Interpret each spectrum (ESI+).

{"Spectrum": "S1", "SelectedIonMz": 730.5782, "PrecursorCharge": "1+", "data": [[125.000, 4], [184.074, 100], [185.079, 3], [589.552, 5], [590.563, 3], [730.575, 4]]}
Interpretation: Composition C41H81NO7P+; not identified further. Class: Glycerophospholipids. Confidence 0.99. Retention 11.7 min.
Peaks:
730.575 C41H81NO7P+ precursor
184.074 C5H15NO4P+
125.000 C2H6O4P+

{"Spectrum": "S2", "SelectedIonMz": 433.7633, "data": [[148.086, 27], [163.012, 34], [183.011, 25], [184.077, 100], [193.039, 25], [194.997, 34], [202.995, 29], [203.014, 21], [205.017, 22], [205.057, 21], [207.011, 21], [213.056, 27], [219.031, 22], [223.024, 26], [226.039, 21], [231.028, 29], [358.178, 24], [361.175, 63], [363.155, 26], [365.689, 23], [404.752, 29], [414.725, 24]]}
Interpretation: No annotation. Retention 11.7 min.

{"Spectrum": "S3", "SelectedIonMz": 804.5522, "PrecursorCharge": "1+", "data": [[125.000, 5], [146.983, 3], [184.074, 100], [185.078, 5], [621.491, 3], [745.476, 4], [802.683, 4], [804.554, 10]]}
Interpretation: [M+H]+ of PC 38:7, C46H78NO8P. Confidence 0.94. Retention 11.7 min.
Peaks:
804.554 C46H79NO8P+ precursor
184.074 C5H15NO4P+
125.000 C2H6O4P+

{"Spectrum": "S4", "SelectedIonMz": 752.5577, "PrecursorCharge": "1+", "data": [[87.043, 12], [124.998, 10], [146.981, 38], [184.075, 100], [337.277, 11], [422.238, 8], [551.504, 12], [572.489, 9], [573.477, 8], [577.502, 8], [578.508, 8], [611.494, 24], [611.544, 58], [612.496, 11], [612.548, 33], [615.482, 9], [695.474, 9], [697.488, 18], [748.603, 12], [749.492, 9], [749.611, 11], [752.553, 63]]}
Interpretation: Composition C41H80NNaO7P+; not identified further. Class: Glycerophospholipids. Another ion of the same compound would help confirm this. Confidence 0.95. Retention 11.7 min.
Peaks:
752.553 C41H80NNaO7P+ precursor
184.075 C12H10NO+
146.981 C2H5NaO4P+

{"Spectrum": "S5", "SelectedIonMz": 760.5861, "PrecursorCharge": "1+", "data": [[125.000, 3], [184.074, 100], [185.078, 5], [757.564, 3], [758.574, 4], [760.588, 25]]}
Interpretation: Level 3: PC 34:1 | C42H82NO8P | [M+H]+. Sum composition; the individual chains are not resolved. Retention 11.7 min.
Peaks:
760.588 C42H83NO8P+ precursor
184.074 C5H15NO4P+

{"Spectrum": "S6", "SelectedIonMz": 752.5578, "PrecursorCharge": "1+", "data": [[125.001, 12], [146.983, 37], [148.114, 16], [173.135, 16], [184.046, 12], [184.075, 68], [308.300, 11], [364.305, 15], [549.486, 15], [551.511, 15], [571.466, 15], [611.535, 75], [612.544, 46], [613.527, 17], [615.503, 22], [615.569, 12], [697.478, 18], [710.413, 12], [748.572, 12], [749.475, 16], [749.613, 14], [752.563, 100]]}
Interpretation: Composition C41H80NNaO7P+; not identified further. Another ion of the same compound would help confirm this. Confidence 0.93. Retention 11.7 min.
Peaks:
752.563 C41H80NNaO7P+ precursor
615.569 C39H76NaO3+
613.527 C35H75NaO4P+
612.544 C35H76NNaO3P+
611.535 C39H72NaO3+
551.511 C38H65NO+•
146.983 C2H5NaO4P+

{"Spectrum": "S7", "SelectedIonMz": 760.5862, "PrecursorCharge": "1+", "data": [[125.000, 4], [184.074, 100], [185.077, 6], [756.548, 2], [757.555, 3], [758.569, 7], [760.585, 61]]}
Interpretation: Fragments are those of a phosphatidylcholine. Mass fits PC 34:1, C42H82NO8P, as [M+H]+. Sum composition; the individual chains are not resolved. Retention 11.8 min.
Peaks:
760.585 C42H83NO8P+ precursor
184.074 C5H15NO4P+

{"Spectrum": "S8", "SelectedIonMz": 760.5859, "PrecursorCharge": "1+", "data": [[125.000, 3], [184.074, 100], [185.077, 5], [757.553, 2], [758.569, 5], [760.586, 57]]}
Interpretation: [M+H]+ of PC 34:1, C42H82NO8P (rule-based lipid annotation). Retention 11.9 min.
Peaks:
760.586 C42H83NO8P+ precursor
184.074 C5H15NO4P+

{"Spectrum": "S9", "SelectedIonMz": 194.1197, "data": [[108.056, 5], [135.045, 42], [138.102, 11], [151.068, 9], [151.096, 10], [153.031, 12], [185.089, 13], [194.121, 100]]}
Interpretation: No confident match or formula. Retention 12.2 min.

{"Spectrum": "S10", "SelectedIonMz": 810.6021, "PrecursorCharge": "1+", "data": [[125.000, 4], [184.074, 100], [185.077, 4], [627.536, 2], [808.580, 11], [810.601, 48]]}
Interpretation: Level 3: PC 38:4 | C46H84NO8P | [M+H]+. Retention 12.4 min.
Peaks:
810.601 C46H85NO8P+ precursor
184.074 C5H15NO4P+

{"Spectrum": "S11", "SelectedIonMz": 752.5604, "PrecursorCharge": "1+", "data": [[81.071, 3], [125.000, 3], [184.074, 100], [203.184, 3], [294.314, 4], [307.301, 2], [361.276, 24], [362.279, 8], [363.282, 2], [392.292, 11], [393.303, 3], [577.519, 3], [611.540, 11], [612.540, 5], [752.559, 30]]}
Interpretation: Composition C43H79NO7P+; not identified further. Confidence 0.95. Retention 12.7 min.
Peaks:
752.559 C43H79NO7P+ precursor
611.540 C41H71O3+
392.292 C20H43NO4P+
361.276 C23H37O3+
294.314 C20H40N+
184.074 C5H15NO4P+

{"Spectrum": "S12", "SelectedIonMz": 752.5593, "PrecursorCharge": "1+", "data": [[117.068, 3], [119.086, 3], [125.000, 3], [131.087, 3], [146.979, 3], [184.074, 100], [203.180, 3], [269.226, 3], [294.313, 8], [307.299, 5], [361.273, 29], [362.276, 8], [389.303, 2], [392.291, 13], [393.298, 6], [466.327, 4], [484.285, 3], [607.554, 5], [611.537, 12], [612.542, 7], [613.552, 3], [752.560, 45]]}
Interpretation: Composition C43H79NO7P+; not identified further. Class: Glycerophospholipids. Confidence 0.95. Retention 12.7 min.
Peaks:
752.560 C43H79NO7P+ precursor
611.537 C41H71O3+
393.298 C24H41O4+
392.291 C20H43NO4P+
361.273 C23H37O3+
307.299 C21H39O+
184.074 C5H15NO4P+

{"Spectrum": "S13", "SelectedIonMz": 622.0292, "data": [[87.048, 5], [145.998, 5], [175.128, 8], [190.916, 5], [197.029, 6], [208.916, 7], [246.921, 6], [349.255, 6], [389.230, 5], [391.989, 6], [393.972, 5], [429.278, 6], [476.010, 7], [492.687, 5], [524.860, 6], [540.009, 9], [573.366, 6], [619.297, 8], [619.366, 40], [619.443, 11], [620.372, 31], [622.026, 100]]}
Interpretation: No annotation. Retention 13.1 min.

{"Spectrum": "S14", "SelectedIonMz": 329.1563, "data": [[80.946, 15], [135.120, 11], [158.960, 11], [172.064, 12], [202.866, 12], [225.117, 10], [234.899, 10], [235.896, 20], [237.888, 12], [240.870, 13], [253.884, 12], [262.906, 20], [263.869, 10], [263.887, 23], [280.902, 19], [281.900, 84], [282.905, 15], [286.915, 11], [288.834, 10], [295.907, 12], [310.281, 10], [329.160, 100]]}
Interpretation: Unassigned. Retention 13.2 min.

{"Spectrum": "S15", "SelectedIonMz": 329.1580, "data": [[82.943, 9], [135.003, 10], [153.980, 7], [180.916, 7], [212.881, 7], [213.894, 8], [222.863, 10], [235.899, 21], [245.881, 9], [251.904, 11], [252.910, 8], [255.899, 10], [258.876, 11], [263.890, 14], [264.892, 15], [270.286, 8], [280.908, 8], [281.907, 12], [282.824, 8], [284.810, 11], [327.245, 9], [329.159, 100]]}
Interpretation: Unassigned. Retention 13.2 min.

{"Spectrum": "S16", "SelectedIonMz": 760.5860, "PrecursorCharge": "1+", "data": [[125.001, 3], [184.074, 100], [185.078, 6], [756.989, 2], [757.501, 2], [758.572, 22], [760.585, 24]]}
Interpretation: Fragments are those of a phosphatidylcholine. Mass fits PC 34:1, C42H82NO8P, as [M+H]+. Retention 13.3 min.
Peaks:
760.585 C42H83NO8P+ precursor
184.074 C5H15NO4P+

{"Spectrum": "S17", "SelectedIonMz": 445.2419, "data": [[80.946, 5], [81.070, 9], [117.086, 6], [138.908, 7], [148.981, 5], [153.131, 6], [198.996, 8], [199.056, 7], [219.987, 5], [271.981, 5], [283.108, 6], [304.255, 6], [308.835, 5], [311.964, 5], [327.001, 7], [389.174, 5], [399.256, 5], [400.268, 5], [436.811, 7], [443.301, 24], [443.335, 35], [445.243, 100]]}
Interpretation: Not annotated. Retention 13.5 min.

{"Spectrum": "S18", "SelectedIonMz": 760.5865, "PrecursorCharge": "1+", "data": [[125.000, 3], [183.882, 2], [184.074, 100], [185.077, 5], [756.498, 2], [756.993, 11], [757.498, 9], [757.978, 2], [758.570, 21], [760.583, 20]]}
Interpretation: phosphatidylcholine; PC 34:1; C42H82NO8P; [M+H]+. Retention 13.7 min.
Peaks:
760.583 C42H83NO8P+ precursor
184.074 C5H15NO4P+

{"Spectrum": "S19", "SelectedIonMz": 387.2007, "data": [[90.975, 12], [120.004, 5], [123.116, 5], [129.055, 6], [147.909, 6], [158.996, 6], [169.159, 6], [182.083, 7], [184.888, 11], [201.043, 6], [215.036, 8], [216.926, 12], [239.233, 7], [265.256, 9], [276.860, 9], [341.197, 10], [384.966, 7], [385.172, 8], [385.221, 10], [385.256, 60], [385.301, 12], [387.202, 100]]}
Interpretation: Not annotated. Retention 13.9 min.

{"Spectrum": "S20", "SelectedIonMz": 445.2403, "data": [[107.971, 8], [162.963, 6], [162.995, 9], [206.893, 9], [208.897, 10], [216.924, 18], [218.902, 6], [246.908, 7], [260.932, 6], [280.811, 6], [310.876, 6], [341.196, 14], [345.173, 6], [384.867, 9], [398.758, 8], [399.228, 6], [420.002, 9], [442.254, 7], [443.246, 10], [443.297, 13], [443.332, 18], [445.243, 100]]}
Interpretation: No confident match or formula. Retention 14.2 min.

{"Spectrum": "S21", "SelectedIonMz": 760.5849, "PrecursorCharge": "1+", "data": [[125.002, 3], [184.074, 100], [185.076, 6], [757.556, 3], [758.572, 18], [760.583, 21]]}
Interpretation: PC 34:1, C42H82NO8P, [M+H]+; phosphatidylcholine by its class-specific fragments. Retention 14.7 min.
Peaks:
760.583 C42H83NO8P+ precursor
184.074 C5H15NO4P+

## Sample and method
Acquired on: maXis
Sample metadata: run type: blank
Data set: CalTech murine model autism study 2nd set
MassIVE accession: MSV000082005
